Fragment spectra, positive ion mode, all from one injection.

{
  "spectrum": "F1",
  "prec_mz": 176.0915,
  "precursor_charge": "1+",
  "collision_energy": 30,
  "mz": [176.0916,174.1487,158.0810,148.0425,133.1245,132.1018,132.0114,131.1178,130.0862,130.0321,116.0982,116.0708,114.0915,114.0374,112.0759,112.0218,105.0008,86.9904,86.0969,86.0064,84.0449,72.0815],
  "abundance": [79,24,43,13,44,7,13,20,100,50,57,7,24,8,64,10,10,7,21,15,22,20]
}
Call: C7H14NO4+; most likely C7H13NO4 as [M+H]+. No structure assigned. Likely class: Carboxylic acids and derivatives. (p = 0.97). Observed at 2.5 min.
Annotated peaks: m/z 72.0815 C4H10N+; m/z 84.0449 C4H6NO+ (C3H8O3 lost); m/z 86.0969 C5H12N+ (C2H2O4 lost); m/z 112.0759 C6H10NO+ (CH2O2 + H2O lost); m/z 114.0915 C6H12NO+ (CH2O3 lost); m/z 116.0708 C5H10NO2+ (C2H4O2 lost); m/z 130.0862 C6H12NO2+ (CH2O2 lost); m/z 132.1018 C6H14NO2+ (CO2 lost); m/z 158.0810 C7H12NO3+ (H2O lost); m/z 176.0916 C7H14NO4+ precursor

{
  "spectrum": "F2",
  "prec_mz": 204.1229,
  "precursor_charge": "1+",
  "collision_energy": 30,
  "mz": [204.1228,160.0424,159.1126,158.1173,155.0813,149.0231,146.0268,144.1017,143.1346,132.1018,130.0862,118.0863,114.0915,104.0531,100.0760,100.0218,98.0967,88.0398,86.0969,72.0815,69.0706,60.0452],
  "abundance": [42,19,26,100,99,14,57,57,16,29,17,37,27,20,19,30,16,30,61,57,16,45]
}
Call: Ion formula C9H18NO4+; adduct and structure open. Likely class: Carboxylic acids and derivatives. (p = 0.99). Observed at 2.4 min.
Annotated peaks: m/z 60.0452 C2H6NO+; m/z 69.0706 C5H9+; m/z 72.0815 C4H10N+; m/z 86.0969 C5H12N+; m/z 88.0398 C3H6NO2+; m/z 98.0967 C6H12N+; m/z 100.0760 C5H10NO+; m/z 114.0915 C6H12NO+ (C3H6O3 lost); m/z 118.0863 C5H12NO2+ (C4H6O2 lost); m/z 130.0862 C6H12NO2+ (C3H6O2 lost); m/z 132.1018 C6H14NO2+ (C3H4O2 lost); m/z 144.1017 C7H14NO2+ (C2H4O2 lost); m/z 158.1173 C8H16NO2+ (CH2O2 lost); m/z 204.1228 C9H18NO4+ precursor

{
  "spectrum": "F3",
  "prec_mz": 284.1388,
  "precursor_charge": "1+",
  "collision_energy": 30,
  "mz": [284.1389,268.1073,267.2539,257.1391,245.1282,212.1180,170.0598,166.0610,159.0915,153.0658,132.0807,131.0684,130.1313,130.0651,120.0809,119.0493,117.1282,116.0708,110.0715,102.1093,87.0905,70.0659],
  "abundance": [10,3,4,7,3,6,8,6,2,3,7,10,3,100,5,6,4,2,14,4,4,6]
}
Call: Tentative: cyclo(L-Trp-L-Pro) (C16H17N3O2, [M+H]+), c1ccc2c(CC3NC(=O)C4CCCN4C3=O)c[nH]c2c1, or a close isomer. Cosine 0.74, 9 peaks. Observed at 2.5 min.
Annotated peaks: m/z 130.0651 C9H8N+; m/z 132.0807 C9H10N+; m/z 153.0658 C7H9N2O2+; m/z 159.0915 C10H11N2+; m/z 170.0598 C11H8NO+; m/z 284.1389 C16H18N3O2+ precursor

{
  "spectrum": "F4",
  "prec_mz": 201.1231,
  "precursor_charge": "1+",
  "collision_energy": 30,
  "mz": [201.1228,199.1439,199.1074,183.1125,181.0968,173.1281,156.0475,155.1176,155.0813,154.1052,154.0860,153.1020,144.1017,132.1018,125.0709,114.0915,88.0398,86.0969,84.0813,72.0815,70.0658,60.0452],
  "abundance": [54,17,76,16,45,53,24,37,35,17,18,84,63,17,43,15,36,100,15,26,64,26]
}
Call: C9H17N2O3+; most likely C9H16N2O3 as [M+H]+. No structure assigned. (p = 0.92). Observed at 2.4 min.
Annotated peaks: m/z 60.0452 C2H6NO+; m/z 70.0658 C4H8N+; m/z 72.0815 C4H10N+; m/z 84.0813 C5H10N+; m/z 86.0969 C5H12N+; m/z 88.0398 C3H6NO2+; m/z 114.0915 C6H12NO+ (C3H5NO2 lost); m/z 125.0709 C6H9N2O+ (C3H8O2 lost); m/z 132.1018 C6H14NO2+ (C3H3NO lost); m/z 144.1017 C7H14NO2+ (C2H3NO lost); m/z 153.1020 C8H13N2O+ (CH4O2 lost); m/z 154.0860 C8H12NO2+ (CH5NO lost); m/z 155.0813 C7H11N2O2+ (C2H6O lost); m/z 155.1176 C8H15N2O+ (CH2O2 lost); m/z 173.1281 C8H17N2O2+ (CO lost); m/z 183.1125 C9H15N2O2+ (H2O lost); m/z 201.1228 C9H17N2O3+ precursor

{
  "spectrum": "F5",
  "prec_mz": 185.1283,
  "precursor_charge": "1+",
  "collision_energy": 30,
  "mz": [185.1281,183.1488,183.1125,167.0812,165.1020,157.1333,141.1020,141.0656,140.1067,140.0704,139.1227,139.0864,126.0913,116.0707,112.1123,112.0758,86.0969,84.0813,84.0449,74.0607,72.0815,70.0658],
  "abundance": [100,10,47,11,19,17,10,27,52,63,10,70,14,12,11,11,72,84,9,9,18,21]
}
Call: C9H17N2O2+; most likely C9H16N2O2 as [M+H]+. No structure assigned. (p = 0.83). Observed at 2.4 min.
Annotated peaks: m/z 70.0658 C4H8N+; m/z 72.0815 C4H10N+; m/z 74.0607 C3H8NO+; m/z 84.0449 C4H6NO+; m/z 84.0813 C5H10N+; m/z 86.0969 C5H12N+ (C4H5NO2 lost); m/z 112.0758 C6H10NO+ (C3H7NO lost); m/z 112.1123 C7H14N+ (C2H3NO2 lost); m/z 116.0707 C5H10NO2+ (C4H7N lost); m/z 126.0913 C7H12NO+ (C2H5NO lost); m/z 139.0864 C7H11N2O+ (C2H6O lost); m/z 139.1227 C8H15N2+ (CH2O2 lost); m/z 140.0704 C7H10NO2+ (C2H7N lost); m/z 140.1067 C8H14NO+ (CH3NO lost); m/z 141.0656 C6H9N2O2+ (C3H8 lost); m/z 141.1020 C7H13N2O+ (C2H4O lost); m/z 157.1333 C8H17N2O+ (CO lost); m/z 185.1281 C9H17N2O2+ precursor

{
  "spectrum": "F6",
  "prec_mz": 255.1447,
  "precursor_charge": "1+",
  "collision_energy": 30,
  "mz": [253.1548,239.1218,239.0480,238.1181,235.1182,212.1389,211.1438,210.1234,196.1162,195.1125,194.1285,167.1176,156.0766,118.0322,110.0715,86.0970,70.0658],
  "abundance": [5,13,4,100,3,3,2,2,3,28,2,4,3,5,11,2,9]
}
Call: C11H19N4O3+; most likely C11H18N4O3 as [M+H]+. No structure assigned. (p = 0.74). Observed at 2.4 min.
Annotated peaks: m/z 70.0658 C4H8N+; m/z 110.0715 C5H8N3+; m/z 195.1125 C10H15N2O2+ (CH4N2O lost); m/z 238.1181 C11H16N3O3+ (NH3 lost)
Structure candidates for C11H18N4O3 [M+H]+, most likely first: NC(=O)NCCCC1NC(=O)C2CCCN2C1=O (in silico): 22%; something else: 78%

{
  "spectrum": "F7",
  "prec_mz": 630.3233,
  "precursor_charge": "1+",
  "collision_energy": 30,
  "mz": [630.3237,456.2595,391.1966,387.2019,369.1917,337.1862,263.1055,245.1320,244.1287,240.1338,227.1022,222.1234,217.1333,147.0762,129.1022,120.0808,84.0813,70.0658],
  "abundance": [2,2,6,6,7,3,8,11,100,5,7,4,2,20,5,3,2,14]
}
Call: C30H44N7O8+; most likely C30H43N7O8 as [M+H]+. No structure assigned. (p = 0.97). Observed at 2.4 min.
Annotated peaks: m/z 70.0658 C4H8N+; m/z 129.1022 C6H13N2O+; m/z 147.0762 C5H11N2O3+; m/z 227.1022 C10H15N2O4+; m/z 240.1338 C11H18N3O3+; m/z 244.1287 C10H18N3O4+; m/z 263.1055 C14H11N6+; m/z 630.3237 C30H44N7O8+ precursor
Structure candidates for C30H43N7O8 [M+H]+, most likely first: NCCCCC(NC(=O)C1CCC(=O)N1)C(=O)NC(Cc1ccccc1)C(=O)N1CCCC1C(=O)NC(CCC(N)=O)C(=O)O (in silico): 23%; something else: 77%

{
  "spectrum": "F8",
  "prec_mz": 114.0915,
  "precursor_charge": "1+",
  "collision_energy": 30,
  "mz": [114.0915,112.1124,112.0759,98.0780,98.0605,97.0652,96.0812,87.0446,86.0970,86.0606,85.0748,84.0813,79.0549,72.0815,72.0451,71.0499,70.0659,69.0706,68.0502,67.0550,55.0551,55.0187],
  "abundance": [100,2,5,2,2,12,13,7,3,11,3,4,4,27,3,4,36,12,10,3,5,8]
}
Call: Ion formula C6H12NO+; adduct and structure open. May be an in-source fragment. (p = 1.00) Possibly an in-source product of F2. Observed at 2.5 min.
Annotated peaks: m/z 55.0187 C3H3O+ (C3H9N lost); m/z 55.0551 C4H7+ (C2H5NO lost); m/z 67.0550 C5H7+ (CH5NO lost); m/z 68.0502 C4H6N+ (C2H6O lost); m/z 69.0706 C5H9+ (CH3NO lost); m/z 70.0659 C4H8N+ (C2H4O lost); m/z 71.0499 C4H7O+ (C2H5N lost); m/z 72.0451 C3H6NO+ (C3H6 lost); m/z 72.0815 C4H10N+ (C2H2O lost); m/z 79.0549 C6H7+ (H2O + NH3 lost); m/z 84.0813 C5H10N+ (CH2O lost); m/z 86.0606 C4H8NO+ (C2H4 lost); m/z 86.0970 C5H12N+ (CO lost); m/z 96.0812 C6H10N+ (H2O lost); m/z 97.0652 C6H9O+ (NH3 lost); m/z 98.0605 C5H8NO+ (CH4 lost); m/z 114.0915 C6H12NO+ precursor

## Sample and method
Species: Mus musculus gut microbiota
Acquired on: Thermo Q Exactive Orbitrap
Study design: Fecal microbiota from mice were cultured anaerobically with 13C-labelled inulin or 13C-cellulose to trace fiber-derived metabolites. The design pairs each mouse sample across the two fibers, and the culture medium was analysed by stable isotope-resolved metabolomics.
Time: 24 h
Dose: 4 g/L
Method: HILIC positive mode
Treatment: 13C-cellulose
Material: culture medium of fecal microbiota
Title: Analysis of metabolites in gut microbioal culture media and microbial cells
